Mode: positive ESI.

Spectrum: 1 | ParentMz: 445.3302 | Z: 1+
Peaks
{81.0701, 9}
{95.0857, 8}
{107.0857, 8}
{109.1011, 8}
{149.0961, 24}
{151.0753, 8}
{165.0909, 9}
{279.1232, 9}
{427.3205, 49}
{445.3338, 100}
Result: Tentative composition C28H45O4+. (p = 0.87). tR 6.6 min.
Fragment ions: 445.3338: precursor; 427.3205: C28H43O3+ loss of H2O; 165.0909: C10H13O2+; 151.0753: C9H11O2+; 149.0961: C10H13O+; 109.1011: C8H13+; 107.0857: C8H11+; 95.0857: C7H11+; 81.0701: C6H9+

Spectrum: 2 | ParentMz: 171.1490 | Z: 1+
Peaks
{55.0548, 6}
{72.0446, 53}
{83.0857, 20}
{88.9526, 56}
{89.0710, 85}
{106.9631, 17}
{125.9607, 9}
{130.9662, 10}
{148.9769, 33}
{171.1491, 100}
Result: The ion is C9H19N2O+. (p = 0.96). tR 6.4 min.
Candidates for C9H18N2O [M+H]+, with the chance of each: 3-Cyclohexyl-1,1-dimethylurea, CN(C)C(=O)NC1CCCCC1, p=0.37; something else, p=0.63
Fragment ions: 171.1491: precursor; 89.0710: C3H9N2O+ loss of C6H10; 83.0857: C6H11+ loss of C3H8N2O; 72.0446: C3H6NO+ loss of C6H13N; 55.0548: C4H7+

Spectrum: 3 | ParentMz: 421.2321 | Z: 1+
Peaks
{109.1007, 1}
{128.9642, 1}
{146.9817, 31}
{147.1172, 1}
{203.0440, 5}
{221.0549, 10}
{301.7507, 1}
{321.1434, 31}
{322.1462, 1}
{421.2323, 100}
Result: Likely formula C18H39O7P ([M+Na]+, ion C18H39NaO7P+). Class: Organic phosphoric acids and derivatives. (p = 1.00). tR 6.4 min.
Candidates for C18H39O7P [M+Na]+, with the chance of each: Tri(butoxyethyl)phosphate, CCCCOCCOP(=O)(OCCOCCCC)OCCOCCCC, p=0.17; something else, p=0.83
Fragment ions: 421.2323: precursor; 321.1434: C12H27NaO6P+; 221.0549: C6H15NaO5P+; 203.0440: C6H13NaO4P+; 146.9817: C2H5NaO4P+

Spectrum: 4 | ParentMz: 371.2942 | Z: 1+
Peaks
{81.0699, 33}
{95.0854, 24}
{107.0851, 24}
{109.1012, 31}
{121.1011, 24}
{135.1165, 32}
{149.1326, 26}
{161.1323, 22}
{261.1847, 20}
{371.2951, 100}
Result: The ion is C25H39O2+. Class: Steroids and steroid derivatives. (p = 1.00). tR 6.6 min.
Fragment ions: 371.2951: precursor; 261.1847: C17H25O2+; 161.1323: C12H17+; 149.1326: C11H17+; 135.1165: C10H15+; 121.1011: C9H13+; 109.1012: C8H13+; 107.0851: C8H11+; 95.0854: C7H11+; 81.0699: C6H9+

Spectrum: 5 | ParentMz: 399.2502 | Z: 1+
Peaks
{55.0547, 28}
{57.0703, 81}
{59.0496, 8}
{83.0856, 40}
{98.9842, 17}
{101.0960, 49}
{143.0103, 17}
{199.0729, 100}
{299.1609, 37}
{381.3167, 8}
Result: [M+H]+ of C18H39O7P: Tri(butoxyethyl)phosphate, CCCCOCCOP(=O)(OCCOCCCC)OCCOCCCC. Class: Organic phosphoric acids and derivatives. (p = 0.97). tR 6.4 min.
Candidates for C18H39O7P [M+H]+, with the chance of each: Tri(butoxyethyl)phosphate, CCCCOCCOP(=O)(OCCOCCCC)OCCOCCCC, p=0.97; something else, p=0.03
Fragment ions: 299.1609: C12H28O6P+ (piece *OP(=O)(OCCOCCCC)OCCOCCCC); 199.0729: C6H16O5P+; 143.0103: C2H8O5P+; 101.0960: C6H13O+ (piece *CCOCCCC); 98.9842: H4O4P+; 83.0856: C6H11+; 59.0496: C3H7O+; 57.0703: C4H9+ (piece *CCCC); 55.0547: C4H7+

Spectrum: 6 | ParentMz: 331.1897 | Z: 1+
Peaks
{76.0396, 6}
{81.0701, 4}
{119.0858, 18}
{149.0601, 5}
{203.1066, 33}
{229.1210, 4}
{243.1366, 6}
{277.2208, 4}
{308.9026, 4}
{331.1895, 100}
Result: The ion is C20H27O4+. (p = 0.95). tR 6.4 min.
Candidates for C20H26O4 [M+H]+, with the chance of each: CC(C)C1=CC2=C(C(=O)C1=O)C1(C(=O)O)CCCC(C)(C)C1CC2, p=0.11; CC1=C(CCO)C(=O)C(O)=C2C1=CC(=O)C1C(C)(C)CCCC21C, p=0.09; CC(C)C1=CC(=O)C2=C(CCC3C(C)(C(=O)O)CCCC23C)C1=O, p=0.06; Taiwaniaquinone A, CC(C)C1=C(O)C2=C(C(=O)C1=O)C1(C)CCCC(C)(C)C1C2C=O, p=0.06; CC(C)C1=C(O)C2=C(C(=O)C1=O)C1(C)CCCC(C)(C)C1C1OC21 (in silico), p=0.03; something else, p=0.65
Fragment ions: 331.1895: precursor; 203.1066: C13H15O2+; 149.0601: C9H9O2+; 119.0858: C9H11+; 81.0701: C6H9+

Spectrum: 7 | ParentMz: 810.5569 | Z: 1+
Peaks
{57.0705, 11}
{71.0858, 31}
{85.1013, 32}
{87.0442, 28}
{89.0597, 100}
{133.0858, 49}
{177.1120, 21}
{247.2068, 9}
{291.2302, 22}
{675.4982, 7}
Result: Likely formula C41H76O14 ([M+NH4]+, ion C41H80NO14+). Class: Phenol ethers. (p = 0.97). tR 6.6 min.
Candidates for C41H76O14 [M+NH4]+, with the chance of each: CCCCCCCCCc1ccc(OCCOCCOCCOCCOCCOCCOCCOCCOCCOCCOCCOCCOCCO)cc1, p=0.44; CCCCCC(C)(CC)c1ccc(OCCOCCOCCOCCOCCOCCOCCOCCOCCOCCOCCOCCOCCO)cc1, p=0.04; CCCCCCC(C)(C)c1ccc(OCCOCCOCCOCCOCCOCCOCCOCCOCCOCCOCCOCCOCCO)cc1, p=0.04; CCC(C)CCC(CC)c1ccc(OCCOCCOCCOCCOCCOCCOCCOCCOCCOCCOCCOCCOCCO)cc1, p=0.03; something else, p=0.45
Fragment ions: 177.1120: C8H17O4+; 133.0858: C6H13O3+; 89.0597: C4H9O2+; 87.0442: C4H7O2+; 85.1013: C6H13+; 71.0858: C5H11+; 57.0705: C4H9+

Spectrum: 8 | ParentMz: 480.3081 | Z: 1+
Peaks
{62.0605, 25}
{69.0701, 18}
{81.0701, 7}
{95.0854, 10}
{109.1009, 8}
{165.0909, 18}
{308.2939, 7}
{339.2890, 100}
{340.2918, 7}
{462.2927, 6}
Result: Lipid: LPE 18:1 (C23H46NO7P, [M+H]+). Double-bond position and branching are not determined. tR 6.3 min.
Fragment ions: 339.2890: C21H39O3+; 308.2939: C20H38NO+; 165.0909: C10H13O2+; 109.1009: C8H13+; 95.0854: C7H11+; 81.0701: C6H9+; 69.0701: C5H9+; 62.0605: C2H8NO+

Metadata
Source: Rattus norvegicus
Mass spectrometer: maXis
Method: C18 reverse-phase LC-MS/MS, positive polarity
Material: feces
Study: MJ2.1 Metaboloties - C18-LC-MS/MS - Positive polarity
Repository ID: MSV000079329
